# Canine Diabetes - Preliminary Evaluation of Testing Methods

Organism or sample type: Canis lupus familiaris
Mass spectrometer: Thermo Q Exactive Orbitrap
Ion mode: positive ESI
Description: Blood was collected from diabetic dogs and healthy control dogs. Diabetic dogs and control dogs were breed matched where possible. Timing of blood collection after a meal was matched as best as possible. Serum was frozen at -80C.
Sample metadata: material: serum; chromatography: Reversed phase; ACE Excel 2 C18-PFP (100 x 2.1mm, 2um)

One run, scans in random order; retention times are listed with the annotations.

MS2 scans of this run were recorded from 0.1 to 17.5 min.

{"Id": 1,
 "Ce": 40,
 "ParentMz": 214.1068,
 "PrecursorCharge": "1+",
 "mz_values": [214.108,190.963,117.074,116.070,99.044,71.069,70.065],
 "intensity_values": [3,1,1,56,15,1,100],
 "ion": ["precursor","","","C5H10NO2+ (C5H6O2 lost)","C5H7O2+","","C4H8N+"]}
Annotation: The ion is C10H16NO4+. Likely class: Carboxylic acids and derivatives. tR 225 s.

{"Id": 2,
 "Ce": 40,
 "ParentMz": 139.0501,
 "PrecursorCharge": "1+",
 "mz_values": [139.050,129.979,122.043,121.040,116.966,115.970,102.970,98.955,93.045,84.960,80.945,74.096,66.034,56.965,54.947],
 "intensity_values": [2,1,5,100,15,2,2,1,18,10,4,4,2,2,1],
 "ion": ["precursor","","","C6H5N2O+ (H2O lost)","","","","","C5H5N2+ (CH2O2 lost)","","","","","",""]}
Annotation: Likely formula C6H6N2O2 ([M+H]+, ion C6H7N2O2+). tR 173 s.
Possible structures for C6H6N2O2 [M+H]+ (probability): 2-aminonicotinic acid, Nc1ncccc1C(=O)O, p=0.30; Urocanic acid, O=C(O)C=Cc1cnc[nH]1, p=0.11; other, p=0.59

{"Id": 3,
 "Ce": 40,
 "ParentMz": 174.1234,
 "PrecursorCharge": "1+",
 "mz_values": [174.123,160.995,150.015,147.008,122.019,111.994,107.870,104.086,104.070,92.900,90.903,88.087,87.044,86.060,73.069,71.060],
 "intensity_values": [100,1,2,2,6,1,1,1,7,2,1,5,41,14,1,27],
 "ion": ["precursor","","","","","","","","C4H10NO2+ (C3H6N2 lost)","","","C3H10N3+ (C4H6O2 lost)","C4H7O2+ (C3H9N3 lost)","C4H8NO+ (C3H8N2O lost)","","C3H7N2+"]}
Annotation: Likely formula C7H15N3O2 ([M+H]+, ion C7H16N3O2+). tR 362 s.
Possible structures for C7H15N3O2 [M+H]+ (probability): 4-[[amino(dimethylamino)methylidene]amino]butanoic acid, CN(C)C(N)=NCCCC(=O)O, p=0.13; other, p=0.87

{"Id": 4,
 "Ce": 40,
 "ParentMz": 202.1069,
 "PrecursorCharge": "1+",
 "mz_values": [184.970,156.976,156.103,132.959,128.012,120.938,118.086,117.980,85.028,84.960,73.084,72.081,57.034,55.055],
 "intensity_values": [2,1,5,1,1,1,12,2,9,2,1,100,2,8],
 "ion": ["","","C8H14NO2+ (CH2O2 lost)","","","","C5H12NO2+ (C4H4O2 lost)","","C4H5O2+","","","C4H10N+","","C4H7+"]}
Annotation: The ion is C9H16NO4+. Likely class: Carboxylic acids and derivatives. tR 173 s.

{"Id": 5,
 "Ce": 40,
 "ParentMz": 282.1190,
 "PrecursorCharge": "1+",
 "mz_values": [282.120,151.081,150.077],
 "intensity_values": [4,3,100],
 "ion": ["precursor","","C6H8N5+"]}
Annotation: The ion is C11H16N5O4+. Likely class: Purine nucleosides. tR 218 s.

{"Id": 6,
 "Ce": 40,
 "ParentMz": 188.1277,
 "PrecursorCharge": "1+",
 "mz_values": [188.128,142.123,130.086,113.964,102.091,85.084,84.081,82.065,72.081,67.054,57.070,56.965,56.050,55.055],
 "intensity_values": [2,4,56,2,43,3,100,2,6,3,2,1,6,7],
 "ion": ["precursor","","C6H12NO2+ (C3H6O lost)","","C5H12NO+ (C4H6O2 lost)","","C5H10N+","","C4H10N+","","","","C3H6N+","C4H7+"]}
Annotation: Likely formula C9H17NO3 ([M+H]+, ion C9H18NO3+). Likely class: Carboxylic acids and derivatives. tR 183 s.
Possible structures for C9H17NO3 [M+H]+ (probability): CCC(NC(C)CC(C)=O)C(=O)O (in silico), p=0.20; CC(=O)CC(C)NC(C)(C)C(=O)O, p=0.12; 3-methyl-2-(3-oxobutylamino)butanoic acid, CC(=O)CCNC(C(=O)O)C(C)C, p=0.03; other, p=0.65

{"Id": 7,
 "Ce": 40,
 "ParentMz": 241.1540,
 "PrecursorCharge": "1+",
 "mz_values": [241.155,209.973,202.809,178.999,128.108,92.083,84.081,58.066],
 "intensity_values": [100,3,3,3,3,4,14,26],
 "ion": ["precursor","","","","C7H14NO+","","C5H10N+","C3H8N+"]}
Annotation: The ion is C12H21N2O3+. tR 378 s.

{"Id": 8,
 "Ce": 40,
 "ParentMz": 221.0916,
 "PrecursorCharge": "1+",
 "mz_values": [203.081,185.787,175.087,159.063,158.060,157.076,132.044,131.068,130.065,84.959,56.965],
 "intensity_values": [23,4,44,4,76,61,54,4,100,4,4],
 "ion": ["C11H11N2O2+ (H2O lost)","","C10H11N2O+ (CH2O2 lost)","","C10H8NO+ (CH5NO2 lost)","C10H9N2+ (CH2O2 + H2O lost)","C8H6NO+ (C3H7NO2 lost)","","C9H8N+ (C2H5NO3 lost)","",""]}
Annotation: Likely formula C11H12N2O3 ([M+H]+, ion C11H13N2O3+). Likely class: Indoles and derivatives. tR 228 s.
Possible structures for C11H12N2O3 [M+H]+ (probability): Oxindolylalanine, NC(CC1C(=O)Nc2ccccc21)C(=O)O, p=0.39; 2-amino-3-(3-hydroxyindol-3-yl)propanoic acid, NC(CC1(O)C=Nc2ccccc21)C(=O)O, p=0.05; 2-(3-amino-2-oxo-3,4-dihydro-1H-quinolin-4-yl)acetic acid, NC1C(=O)Nc2ccccc2C1CC(=O)O, p=0.04; NC1CC2(O)C(O)c3ccccc3N2C1=O (in silico), p=0.03; other, p=0.49

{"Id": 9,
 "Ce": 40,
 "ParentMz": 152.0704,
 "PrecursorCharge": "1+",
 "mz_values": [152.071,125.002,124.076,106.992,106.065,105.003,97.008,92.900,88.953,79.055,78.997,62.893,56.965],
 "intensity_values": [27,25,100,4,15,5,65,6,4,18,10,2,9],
 "ion": ["precursor","","C7H10NO+ (CO lost)","","C7H8N+ (CH2O2 lost)","","","","","C6H7+ (C2H3NO2 lost)","","",""]}
Annotation: The ion is C8H10NO2+. tR 337 s.
Possible structures for C8H11NO3 [M+H-H2O]+ (probability): pyridoxine, Cc1ncc(CO)c(CO)c1O, p=0.30; other, p=0.70

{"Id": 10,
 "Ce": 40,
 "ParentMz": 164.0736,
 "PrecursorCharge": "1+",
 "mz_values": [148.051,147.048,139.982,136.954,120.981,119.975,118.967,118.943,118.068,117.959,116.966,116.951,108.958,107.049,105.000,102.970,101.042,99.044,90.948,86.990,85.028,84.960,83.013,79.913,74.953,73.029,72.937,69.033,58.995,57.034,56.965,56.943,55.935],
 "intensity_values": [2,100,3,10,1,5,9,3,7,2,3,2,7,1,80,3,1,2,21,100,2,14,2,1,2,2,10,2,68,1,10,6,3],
 "ion": ["","C6H11O2S+ (NH3 lost)","","","","","","","C5H12NS+ (CH2O2 lost)","","","","","","C3H5O2S+ (C3H9N lost)","","","","","C3H3OS+ (C3H11NO lost)","","","","","","","","","C2H3S+","","","",""]}
Annotation: The ion is C6H14NO2S+. tR 223 s.

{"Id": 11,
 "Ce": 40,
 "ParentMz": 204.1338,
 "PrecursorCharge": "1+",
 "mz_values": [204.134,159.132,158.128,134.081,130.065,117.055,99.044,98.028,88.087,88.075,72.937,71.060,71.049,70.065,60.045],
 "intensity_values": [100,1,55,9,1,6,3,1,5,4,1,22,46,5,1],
 "ion": ["precursor","","C7H16N3O+ (CH2O2 lost)","C5H12NO3+ (C3H6N2 lost)","","C5H9O3+ (C3H9N3 lost)","","","C3H10N3+","C4H10NO+","","C3H7N2+","C4H7O+","C4H8N+",""]}
Annotation: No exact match. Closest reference: Symmetric dimethylarginine, CN=C(NC)NCCCC(N)C(=O)O ([M+H]+ 203.1503), shifted by +0.9840 (+O -HN). Ion C8H18N3O3+, neutral C8H17N3O3. The link is tentative. tR 227 s.

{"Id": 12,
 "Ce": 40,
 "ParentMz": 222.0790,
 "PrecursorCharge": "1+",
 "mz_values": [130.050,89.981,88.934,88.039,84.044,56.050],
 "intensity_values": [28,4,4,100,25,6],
 "ion": ["C5H8NO3+ (C3H8OS lost)","","","C3H6NO2+","C4H6NO+","C3H6N+"]}
Annotation: Likely formula C8H15NO4S ([M+H]+, ion C8H16NO4S+). Likely class: Carboxylic acids and derivatives. tR 332 s.
Possible structures for C8H15NO4S [M+H]+ (probability): N-Acetyl-S- (3-hydroxypropyl)-cysteine, CC(=O)NC(CSCCCO)C(=O)O, p=0.30; N-Acetyl-S-(2-hydroxypropyl)-cysteine, CC(=O)NC(CSCC(C)O)C(=O)O, p=0.30; other, p=0.40

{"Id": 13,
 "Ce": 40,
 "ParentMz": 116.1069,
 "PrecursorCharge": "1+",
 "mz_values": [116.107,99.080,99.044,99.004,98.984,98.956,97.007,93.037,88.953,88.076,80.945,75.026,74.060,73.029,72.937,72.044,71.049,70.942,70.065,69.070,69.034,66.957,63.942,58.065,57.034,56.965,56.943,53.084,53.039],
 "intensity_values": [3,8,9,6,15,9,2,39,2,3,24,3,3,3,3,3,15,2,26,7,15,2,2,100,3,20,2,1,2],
 "ion": ["precursor","C6H11O+ (NH3 lost)","","","","","","","","","","","","","","","C4H7O+ (C2H7N lost)","","C4H8N+ (C2H6O lost)","C5H9+ (CH5NO lost)","","","","C3H8N+ (C3H6O lost)","","","","",""]}
Annotation: The ion is C6H14NO+. tR 182 s.

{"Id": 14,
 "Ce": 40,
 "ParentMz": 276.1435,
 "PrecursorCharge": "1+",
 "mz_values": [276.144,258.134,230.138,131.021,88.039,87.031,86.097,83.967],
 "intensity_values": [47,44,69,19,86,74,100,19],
 "ion": ["precursor","C12H20NO5+ (H2O lost)","C11H20NO4+ (CH2O2 lost)","","C3H6NO2+","","C5H12N+",""]}
Annotation: Likely formula C12H21NO6 ([M+H]+, ion C12H22NO6+). tR 178 s.

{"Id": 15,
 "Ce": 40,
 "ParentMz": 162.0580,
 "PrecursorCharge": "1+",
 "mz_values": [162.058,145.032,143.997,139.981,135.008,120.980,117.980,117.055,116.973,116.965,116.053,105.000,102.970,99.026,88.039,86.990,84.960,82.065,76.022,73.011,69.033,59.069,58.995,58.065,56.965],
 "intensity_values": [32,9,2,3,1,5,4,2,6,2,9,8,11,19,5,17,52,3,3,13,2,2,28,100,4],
 "ion": ["precursor","C6H9O2S+ (NH3 lost)","","","","","","","","","C5H10NS+ (CH2O2 lost)","C3H5O2S+ (C3H7N lost)","","C5H7S+ (CH5NO2 lost)","C3H6NO2+ (C3H6S lost)","C3H3OS+ (C3H9NO lost)","","","","C3H5S+ (C3H7NO2 lost)","","","C2H3S+","C3H8N+",""]}
Annotation: Likely formula C6H11NO2S ([M+H]+, ion C6H12NO2S+). Likely class: Carboxylic acids and derivatives. tR 173 s.
Possible structures for C6H11NO2S [M+H]+ (probability): 2-ethyl-1,3-thiazolidine-4-carboxylic acid, CCC1NC(C(=O)O)CS1, p=0.21; CC1(C)NC(C(=O)O)CS1, p=0.20; other, p=0.59

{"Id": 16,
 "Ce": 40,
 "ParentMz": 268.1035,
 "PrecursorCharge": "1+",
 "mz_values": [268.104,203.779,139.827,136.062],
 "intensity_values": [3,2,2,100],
 "ion": ["precursor","","","C5H6N5+"]}
Annotation: The ion is C10H14N5O4+. tR 341 s.
Possible structures for C10H13N5O4 [M+H]+ (probability): 2-(hydroxymethyl)-5-(2-imino-1H-purin-9-yl)oxolane-3,4-diol, N=c1nc2c(c[nH]1)ncn2C1OC(CO)C(O)C1O, p=0.12; Adenosine, Nc1ncnc2c1ncn2C1OC(CO)C(O)C1O, p=0.08; 2-(6-aminopurin-9-yl)-5-methoxyoxolane-3,4-diol, COC1OC(n2cnc3c(N)ncnc32)C(O)C1O, p=0.05; other, p=0.75
